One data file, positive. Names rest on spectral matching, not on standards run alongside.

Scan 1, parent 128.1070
55.0549 23 C4H7+ (C3H7NO lost)
57.0705 9 C4H9+ (C3H5NO lost)
58.0294 21 C2H4NO+ (C5H10 lost)
60.0450 14 C2H6NO+ (C5H8 lost)
69.0703 13 C5H9+ (C2H5NO lost)
70.0655 7 C4H8N+ (C3H6O lost)
72.0813 85 C4H10N+ (C3H4O lost)
81.9512 4
82.0654 6 C5H8N+ (C2H6O lost)
83.0858 17 C6H11+ (CH3NO lost)
86.0968 7 C5H12N+ (C2H2O lost)
93.8653 4
111.0920 23
128.1070 100 precursor
-> Composition C7H14NO+; not identified further. Confidence 0.97. Elutes at 1.3 min.

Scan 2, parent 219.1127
72.0450 6 C3H6NO+
120.0809 100 C8H10N+ (C4H5NO2 lost)
128.0580 3
146.0963 11 C10H12N+ (C2H3NO2 lost)
174.0912 5 C11H12NO+ (CH3NO lost)
191.1176 8 C11H15N2O+ (CO lost)
203.1433 6
219.1127 11 precursor
-> Composition C12H15N2O2+; not identified further. Likely class: Carboxylic acids and derivatives. Confidence 1.00. Elutes at 1.4 min.
Chance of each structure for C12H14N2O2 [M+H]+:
- Cyclo(L-Phe-Ala), CC1NC(=O)C(Cc2ccccc2)NC1=O (0.46)
- none of these (0.54)

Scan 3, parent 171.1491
55.0549 10 C4H7+
72.0449 91 C3H6NO+ (C6H13N lost)
83.0860 24 C6H11+ (C3H8N2O lost)
89.0713 100 C3H9N2O+ (C6H10 lost)
171.1490 94 precursor
-> Ion C9H19N2O+, likely [M+H]+ of C9H18N2O; structure open. Confidence 0.91. Elutes at 1.4 min.
Chance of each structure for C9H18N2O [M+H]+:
- 3-Cyclohexyl-1,1-dimethylurea, CN(C)C(=O)NC1CCCCC1 (0.28)
- none of these (0.72)

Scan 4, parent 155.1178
51.9407 7
55.9350 10
69.0704 14 C5H9+ (C3H6N2O lost)
70.0656 10 C4H8N+ (C4H7NO lost)
72.9375 9
86.0968 34 C5H12N+ (C3H3NO lost)
95.0857 9 C7H11+ (CH4N2O lost)
98.0968 11 C6H12N+ (C2H3NO lost)
99.0555 25 C4H7N2O+ (C4H8 lost)
113.9636 9
116.9663 9
127.1231 36 C7H15N2+ (CO lost)
131.9742 10
155.1178 100 precursor
-> Composition C8H15N2O+; not identified further. Confidence 0.97. Elutes at 1.4 min.

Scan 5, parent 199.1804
72.0449 6 C3H6NO+
74.0970 100 C4H12N+
83.0860 7 C6H11+
100.0760 26 C5H10NO+ (C6H13N lost)
194.9430 3
199.1803 26 precursor
-> Ion C11H23N2O+, likely [M+H]+ of C11H22N2O; structure open. Confidence 0.96. Elutes at 1.4 min.
Chance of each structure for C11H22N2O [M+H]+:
- 3-cyclohexyl-1,1-diethylurea, CCN(CC)C(=O)NC1CCCCC1 (0.20)
- none of these (0.80)

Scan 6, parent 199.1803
72.0449 7 C3H6NO+
74.0970 100 C4H12N+
83.0860 6 C6H11+
100.0760 29 C5H10NO+ (C6H13N lost)
199.1803 23 precursor
-> Ion C11H23N2O+, likely [M+H]+ of C11H22N2O; structure open. Confidence 0.96. Elutes at 1.3 min.
Chance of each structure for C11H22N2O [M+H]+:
- 3-cyclohexyl-1,1-diethylurea, CCN(CC)C(=O)NC1CCCCC1 (0.20)
- none of these (0.80)

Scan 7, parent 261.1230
70.0657 78 C4H8N+ pyrrolinium (proline/pyrrolidine immonium)
98.0607 23 C5H8NO+
107.0494 32 C7H7O+ hydroxybenzyl
118.9447 7
136.0756 100 C8H10NO+ tyrosine immonium
149.0438 6
154.0738 11 C7H10N2O2+•
155.0818 17 C7H11N2O2+ (piece *C1N=C(O)C2CCCN2C1=O)
221.8822 6
221.9055 13
261.1232 48 precursor
-> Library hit: cyclo(tyrosyl-prolyl); C14H16N2O3; [M+H]+; O=C1C(Cc2ccc(O)cc2)N=C(O)C2CCCN12. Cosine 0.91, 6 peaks. Elutes at 1.2 min.

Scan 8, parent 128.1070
55.0549 24 C4H7+ (C3H7NO lost)
57.0704 9 C4H9+ (C3H5NO lost)
58.0293 25 C2H4NO+ (C5H10 lost)
58.0657 5 C3H8N+ (C4H6O lost)
60.0449 15 C2H6NO+ (C5H8 lost)
69.0703 11 C5H9+ (C2H5NO lost)
70.0656 8 C4H8N+ (C3H6O lost)
72.0813 94 C4H10N+ (C3H4O lost)
82.0653 6 C5H8N+ (C2H6O lost)
83.0857 17 C6H11+ (CH3NO lost)
86.0968 12 C5H12N+ (C2H2O lost)
100.0762 5 C5H10NO+ (C2H4 lost)
111.0919 26
128.1071 100 precursor
-> Composition C7H14NO+; not identified further. Confidence 0.97. Elutes at 1.4 min.

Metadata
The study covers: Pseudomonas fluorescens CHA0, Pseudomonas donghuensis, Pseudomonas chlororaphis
MS platform: Q Exactive HF
Preparation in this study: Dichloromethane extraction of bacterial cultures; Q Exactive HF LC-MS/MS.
Extract: dichloromethane
Title: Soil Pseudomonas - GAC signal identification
